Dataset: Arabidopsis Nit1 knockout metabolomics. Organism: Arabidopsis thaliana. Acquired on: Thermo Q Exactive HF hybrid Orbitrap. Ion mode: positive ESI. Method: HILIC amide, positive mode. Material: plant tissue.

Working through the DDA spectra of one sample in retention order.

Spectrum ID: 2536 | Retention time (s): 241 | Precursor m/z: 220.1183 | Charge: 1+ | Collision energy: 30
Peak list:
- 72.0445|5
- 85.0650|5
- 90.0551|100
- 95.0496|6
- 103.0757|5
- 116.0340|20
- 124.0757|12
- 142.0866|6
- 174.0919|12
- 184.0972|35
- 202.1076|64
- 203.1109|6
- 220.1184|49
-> The precursor loses H2O (water) to 202.1076, H4O2 (two waters) to 184.0972. C9H17NO5, seen as [M+H]+. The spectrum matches pantothenic acid, CC(C)(CO)C(O)C(=O)NCCC(=O)O (MSI level 2).

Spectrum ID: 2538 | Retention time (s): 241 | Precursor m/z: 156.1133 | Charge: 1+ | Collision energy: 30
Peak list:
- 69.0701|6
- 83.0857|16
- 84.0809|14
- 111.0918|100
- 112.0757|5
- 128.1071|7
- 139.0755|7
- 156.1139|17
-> Fragment formulas: 111.0918 C6H11N2+, 84.0809 C5H10N+, 83.0857 C6H11+. C7H14N3O+; most likely C7H13N3O as [M+H]+. No structure assigned. Class: Carboxylic acids and derivatives.

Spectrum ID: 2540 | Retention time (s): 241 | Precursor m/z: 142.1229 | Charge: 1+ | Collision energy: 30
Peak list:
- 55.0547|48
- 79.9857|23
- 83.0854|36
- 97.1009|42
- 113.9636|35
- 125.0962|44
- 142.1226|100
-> Peaks explained: 125.0962 C8H13O+, 97.1009 C7H13+, 83.0854 C6H11+, 55.0547 C4H7+. Composition C8H16NO+; not identified further.

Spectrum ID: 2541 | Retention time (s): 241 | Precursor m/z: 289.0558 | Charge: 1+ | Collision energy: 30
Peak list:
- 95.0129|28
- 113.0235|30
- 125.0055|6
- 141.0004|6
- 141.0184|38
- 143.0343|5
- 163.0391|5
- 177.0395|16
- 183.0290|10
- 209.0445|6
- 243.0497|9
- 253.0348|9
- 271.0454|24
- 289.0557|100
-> Peaks explained: 141.0184 C6H5O4+, 113.0235 C5H5O3+, 95.0129 C5H3O2+. C11H13O9+; most likely C11H12O9 as [M+H]+. No structure assigned.

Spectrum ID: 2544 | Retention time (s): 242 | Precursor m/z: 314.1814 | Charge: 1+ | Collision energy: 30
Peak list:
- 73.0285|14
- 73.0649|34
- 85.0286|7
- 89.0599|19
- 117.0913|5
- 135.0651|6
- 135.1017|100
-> Peaks explained: 135.1017 C6H15O3+, 89.0599 C4H9O2+, 73.0649 C4H9O+. C12H28NO8+; most likely C12H24O8 as [M+NH4]+. No structure assigned. Class: Organooxygen compounds.
Ranked candidates for C12H24O8 [M+NH4]+: CCOCCOCCOC1OC(CO)C(O)C(O)C1O (in silico), p=18%; other, p=82%

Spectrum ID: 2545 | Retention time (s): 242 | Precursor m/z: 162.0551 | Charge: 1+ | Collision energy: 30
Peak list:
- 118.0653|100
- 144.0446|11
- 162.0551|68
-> The precursor loses H2O (water) to 144.0446, CO2 (carbon dioxide) to 118.0653. Indole-3-carboxylic acid, C9H7NO2, [M+H]+, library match (level 2). SMILES OC(=O)c1c[nH]c2ccccc12 Isomers are not excluded. Compound class: Organoheterocyclic compounds / Indoles and derivatives.

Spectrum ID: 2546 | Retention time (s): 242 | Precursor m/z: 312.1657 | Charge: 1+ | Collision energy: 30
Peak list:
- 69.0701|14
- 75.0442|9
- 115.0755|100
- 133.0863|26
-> Fragment formulas: 133.0863 C6H13O3+, 115.0755 C6H11O2+, 69.0701 C5H9+. Composition C12H26NO8+; not identified further.

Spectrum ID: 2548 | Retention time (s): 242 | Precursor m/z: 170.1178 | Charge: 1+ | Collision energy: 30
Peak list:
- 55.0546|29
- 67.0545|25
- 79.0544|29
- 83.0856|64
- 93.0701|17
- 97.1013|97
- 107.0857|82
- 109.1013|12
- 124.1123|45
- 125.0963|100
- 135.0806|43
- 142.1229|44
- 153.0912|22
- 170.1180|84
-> Assigned ions: 142.1229 C8H16NO+, 125.0963 C8H13O+, 124.1123 C8H14N+, 107.0857 C8H11+, 97.1013 C7H13+, 83.0856 C6H11+. Composition C9H16NO2+; not identified further.

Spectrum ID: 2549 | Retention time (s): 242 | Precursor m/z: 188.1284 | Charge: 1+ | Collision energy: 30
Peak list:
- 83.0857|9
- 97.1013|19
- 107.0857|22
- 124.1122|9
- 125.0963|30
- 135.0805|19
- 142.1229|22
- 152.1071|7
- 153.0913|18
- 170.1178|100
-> Fragments: 170.1178 C9H16NO2+, 125.0963 C8H13O+. C9H18NO3+; most likely C9H17NO3 as [M+H]+. No structure assigned.
Ranked candidates for C9H17NO3 [M+H]+: 9-amino-9-oxononanoic acid, NC(=O)CCCCCCCC(=O)O, p=35%; 8-amino-7-oxononanoic acid, CC(N)C(=O)CCCCCC(=O)O, p=7%; 8-amino-2-methyl-8-oxooctanoic acid, CC(CCCCCC(N)=O)C(=O)O, p=5%; other, p=53%

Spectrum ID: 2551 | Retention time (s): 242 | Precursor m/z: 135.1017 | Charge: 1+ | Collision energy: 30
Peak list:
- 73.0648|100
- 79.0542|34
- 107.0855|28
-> Composition C6H15O3+; not identified further. Class: Organooxygen compounds. Possibly formed in the source.

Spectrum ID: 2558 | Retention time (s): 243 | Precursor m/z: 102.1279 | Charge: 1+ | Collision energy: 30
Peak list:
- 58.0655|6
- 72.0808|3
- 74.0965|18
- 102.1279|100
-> Assigned ions: 74.0965 C4H12N+, 72.0808 C4H10N+, 58.0655 C3H8N+. C6H16N+; most likely C6H15N as [M+H]+. No structure assigned. Class: Organonitrogen compounds.
Ranked candidates for C6H15N [M+H]+: Triethylamine, CCN(CC)CC, p=45%; other, p=55%

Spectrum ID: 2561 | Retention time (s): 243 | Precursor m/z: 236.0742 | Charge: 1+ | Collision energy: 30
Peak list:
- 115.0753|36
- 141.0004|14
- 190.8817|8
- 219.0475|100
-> Peaks explained: 219.0475 C12H11O2S+, 141.0004 C6H5O2S+, 115.0753 C6H11O2+. Composition C12H14NO2S+; not identified further.

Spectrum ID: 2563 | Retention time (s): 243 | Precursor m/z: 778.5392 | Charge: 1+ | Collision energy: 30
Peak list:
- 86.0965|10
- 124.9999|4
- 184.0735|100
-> C44H77NO8P+; most likely C44H76NO8P as [M+H]+. No structure assigned.

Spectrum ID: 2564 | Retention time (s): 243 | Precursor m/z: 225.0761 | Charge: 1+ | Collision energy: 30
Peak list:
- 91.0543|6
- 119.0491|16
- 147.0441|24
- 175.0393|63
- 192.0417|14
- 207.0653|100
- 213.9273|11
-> Neutral losses: H2O (water) to 207.0653. Putatively Sinapic acid (C11H12O5, [M+H]+): COc1cc(C=CC(=O)O)cc(OC)c1O

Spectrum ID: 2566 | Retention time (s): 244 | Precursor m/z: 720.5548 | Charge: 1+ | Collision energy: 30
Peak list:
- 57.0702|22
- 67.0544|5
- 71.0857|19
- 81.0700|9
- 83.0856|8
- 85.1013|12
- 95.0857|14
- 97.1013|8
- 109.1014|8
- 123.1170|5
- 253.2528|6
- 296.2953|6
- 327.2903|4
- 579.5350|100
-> Main product ions: 579.5350 C37H71O4+, 95.0857 C7H11+, 85.1013 C6H13+, 81.0700 C6H9+, 71.0857 C5H11+, 57.0702 C4H9+. Level 3: PE 34:0 | C39H78NO8P | [M+H]+.

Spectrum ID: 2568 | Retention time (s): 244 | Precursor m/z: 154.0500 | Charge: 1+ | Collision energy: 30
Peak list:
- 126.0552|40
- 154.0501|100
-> C7H8NO3+; most likely C7H7NO3 as [M+H]+. No structure assigned. Class: Pyridines and derivatives.

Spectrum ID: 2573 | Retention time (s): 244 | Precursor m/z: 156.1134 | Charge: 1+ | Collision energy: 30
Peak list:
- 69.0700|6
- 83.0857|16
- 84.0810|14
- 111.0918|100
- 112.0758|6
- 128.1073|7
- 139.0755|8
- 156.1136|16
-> Main product ions: 111.0918 C6H11N2+, 84.0810 C5H10N+, 83.0857 C6H11+. C7H14N3O+; most likely C7H13N3O as [M+H]+. No structure assigned. Class: Carboxylic acids and derivatives.

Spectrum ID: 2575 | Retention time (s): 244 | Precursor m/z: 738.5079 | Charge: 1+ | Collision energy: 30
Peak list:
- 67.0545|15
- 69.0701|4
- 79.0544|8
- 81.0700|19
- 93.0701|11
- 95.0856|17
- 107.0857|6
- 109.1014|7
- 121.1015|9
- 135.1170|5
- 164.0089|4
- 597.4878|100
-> Peaks explained: 597.4878 C39H65O4+, 95.0856 C7H11+, 81.0700 C6H9+. Composition C41H73NO8P+; not identified further. Class: Glycerophospholipids.

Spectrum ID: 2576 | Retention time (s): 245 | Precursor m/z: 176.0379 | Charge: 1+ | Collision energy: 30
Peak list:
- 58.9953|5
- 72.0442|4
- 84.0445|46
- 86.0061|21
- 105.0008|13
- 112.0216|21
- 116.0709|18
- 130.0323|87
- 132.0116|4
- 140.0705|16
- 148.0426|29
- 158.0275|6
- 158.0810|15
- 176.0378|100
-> Peaks explained: 148.0426 C5H10NO2S+, 130.0323 C5H8NOS+, 86.0061 C3H4NS+, 84.0445 C4H6NO+. Composition C6H10NO3S+; not identified further.

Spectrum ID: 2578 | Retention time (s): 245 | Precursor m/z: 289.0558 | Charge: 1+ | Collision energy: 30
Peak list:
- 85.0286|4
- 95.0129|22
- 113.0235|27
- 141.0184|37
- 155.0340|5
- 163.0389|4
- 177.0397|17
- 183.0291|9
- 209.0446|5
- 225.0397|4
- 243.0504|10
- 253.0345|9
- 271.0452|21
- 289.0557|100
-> Fragments: 271.0452 C11H11O8+, 243.0504 C10H11O7+, 177.0397 C6H9O6+, 141.0184 C6H5O4+, 113.0235 C5H5O3+, 95.0129 C5H3O2+. C11H13O9+; most likely C11H12O9 as [M+H]+. No structure assigned.

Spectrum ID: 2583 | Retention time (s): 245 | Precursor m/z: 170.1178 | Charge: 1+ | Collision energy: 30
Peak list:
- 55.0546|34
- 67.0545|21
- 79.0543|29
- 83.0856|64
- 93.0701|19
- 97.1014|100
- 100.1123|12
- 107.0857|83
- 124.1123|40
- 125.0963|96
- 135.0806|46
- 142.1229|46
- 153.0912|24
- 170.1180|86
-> Fragment formulas: 125.0963 C8H13O+, 107.0857 C8H11+, 97.1014 C7H13+, 83.0856 C6H11+. Composition C9H16NO2+; not identified further.

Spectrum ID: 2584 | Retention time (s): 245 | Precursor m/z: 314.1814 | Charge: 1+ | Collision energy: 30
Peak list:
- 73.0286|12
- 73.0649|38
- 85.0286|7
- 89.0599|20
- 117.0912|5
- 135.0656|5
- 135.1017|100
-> Fragment formulas: 135.1017 C6H15O3+, 89.0599 C4H9O2+, 73.0649 C4H9O+, 73.0286 C3H5O2+. C12H28NO8+; most likely C12H24O8 as [M+NH4]+. No structure assigned. Class: Organooxygen compounds.
Ranked candidates for C12H24O8 [M+NH4]+: CCOCCOCCOC1OC(CO)C(O)C(O)C1O (in silico), p=18%; other, p=82%

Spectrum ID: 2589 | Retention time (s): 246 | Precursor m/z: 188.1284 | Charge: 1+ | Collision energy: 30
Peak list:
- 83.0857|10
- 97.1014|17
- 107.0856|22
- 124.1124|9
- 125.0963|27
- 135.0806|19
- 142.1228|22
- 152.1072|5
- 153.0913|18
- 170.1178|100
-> Main product ions: 170.1178 C9H16NO2+, 125.0963 C8H13O+. C9H18NO3+; most likely C9H17NO3 as [M+H]+. No structure assigned. Class: Fatty Acyls.
Ranked candidates for C9H17NO3 [M+H]+: 9-amino-9-oxononanoic acid, NC(=O)CCCCCCCC(=O)O, p=35%; 8-amino-7-oxononanoic acid, CC(N)C(=O)CCCCCC(=O)O, p=7%; 8-amino-2-methyl-8-oxooctanoic acid, CC(CCCCCC(N)=O)C(=O)O, p=5%; other, p=53%

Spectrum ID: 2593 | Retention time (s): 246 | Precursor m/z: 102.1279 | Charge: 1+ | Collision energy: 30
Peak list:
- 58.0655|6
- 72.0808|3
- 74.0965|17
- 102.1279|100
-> Fragments: 74.0965 C4H12N+, 58.0655 C3H8N+. C6H16N+; most likely C6H15N as [M+H]+. No structure assigned. Class: Organonitrogen compounds.
Ranked candidates for C6H15N [M+H]+: Triethylamine, CCN(CC)CC, p=45%; other, p=55%

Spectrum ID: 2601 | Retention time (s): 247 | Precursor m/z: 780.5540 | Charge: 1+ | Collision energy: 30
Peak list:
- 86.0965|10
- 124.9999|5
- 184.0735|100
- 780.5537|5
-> C44H79NO8P+; most likely C44H78NO8P as [M+H]+. No structure assigned. Class: Glycerophospholipids.

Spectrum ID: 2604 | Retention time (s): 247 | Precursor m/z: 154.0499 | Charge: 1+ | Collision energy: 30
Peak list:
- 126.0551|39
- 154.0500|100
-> Composition C7H8NO3+; not identified further. Class: Pyridines and derivatives.

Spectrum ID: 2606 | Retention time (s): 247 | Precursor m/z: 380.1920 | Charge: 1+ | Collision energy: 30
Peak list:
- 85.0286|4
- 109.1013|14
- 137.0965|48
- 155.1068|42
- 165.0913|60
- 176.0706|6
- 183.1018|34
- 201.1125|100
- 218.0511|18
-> Fragment formulas: 201.1125 C10H17O4+, 165.0913 C10H13O2+, 155.1068 C9H15O2+, 137.0965 C9H13O+. C16H30NO9+; most likely C16H26O9 as [M+NH4]+. No structure assigned.

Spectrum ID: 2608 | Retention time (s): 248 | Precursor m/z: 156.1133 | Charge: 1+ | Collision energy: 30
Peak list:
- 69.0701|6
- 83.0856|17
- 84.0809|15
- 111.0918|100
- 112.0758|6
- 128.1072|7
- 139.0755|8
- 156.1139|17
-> Peaks explained: 111.0918 C6H11N2+, 83.0856 C6H11+. C7H14N3O+; most likely C7H13N3O as [M+H]+. No structure assigned. Class: Carboxylic acids and derivatives.

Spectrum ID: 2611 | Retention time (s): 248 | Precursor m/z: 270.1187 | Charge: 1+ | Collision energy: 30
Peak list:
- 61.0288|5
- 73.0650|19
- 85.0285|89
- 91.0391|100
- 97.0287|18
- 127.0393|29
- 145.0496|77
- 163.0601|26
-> Fragment formulas: 91.0391 C3H7O3+, 85.0285 C4H5O2+. C9H20NO8+; most likely C9H16O8 as [M+NH4]+. No structure assigned.

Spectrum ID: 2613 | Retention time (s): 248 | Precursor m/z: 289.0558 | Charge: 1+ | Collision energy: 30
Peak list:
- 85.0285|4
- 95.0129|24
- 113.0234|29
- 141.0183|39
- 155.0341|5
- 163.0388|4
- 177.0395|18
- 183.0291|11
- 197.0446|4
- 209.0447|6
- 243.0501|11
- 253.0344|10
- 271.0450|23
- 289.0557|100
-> Main product ions: 141.0183 C6H5O4+, 113.0234 C5H5O3+, 95.0129 C5H3O2+. C11H13O9+; most likely C11H12O9 as [M+H]+. No structure assigned.

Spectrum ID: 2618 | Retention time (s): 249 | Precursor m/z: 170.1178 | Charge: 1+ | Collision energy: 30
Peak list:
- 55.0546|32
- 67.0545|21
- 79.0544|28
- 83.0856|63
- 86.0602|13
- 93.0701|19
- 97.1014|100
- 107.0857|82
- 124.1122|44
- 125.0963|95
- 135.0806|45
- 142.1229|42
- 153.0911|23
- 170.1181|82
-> Composition C9H16NO2+; not identified further.

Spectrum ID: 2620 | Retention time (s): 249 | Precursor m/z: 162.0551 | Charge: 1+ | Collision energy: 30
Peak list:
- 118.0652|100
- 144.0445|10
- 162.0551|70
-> [M+H]+ of Indole-3-carboxylic acid (C9H7NO2); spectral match. c12ccccc1[nH]cc2C(=O)O

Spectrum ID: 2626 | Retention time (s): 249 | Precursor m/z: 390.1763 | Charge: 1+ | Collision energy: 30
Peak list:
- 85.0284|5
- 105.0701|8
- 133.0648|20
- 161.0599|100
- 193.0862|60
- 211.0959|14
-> Fragment formulas: 193.0862 C11H13O3+, 161.0599 C10H9O2+, 133.0648 C9H9O+. Putatively Syringin (C17H24O9, [M+NH4]+): COc1cc(C=CCO)cc(OC)c1OC1OC(CO)C(O)C(O)C1O A positional isomer or stereoisomer could give the same spectrum. Belongs to Organic oxygen compounds / Organooxygen compounds.
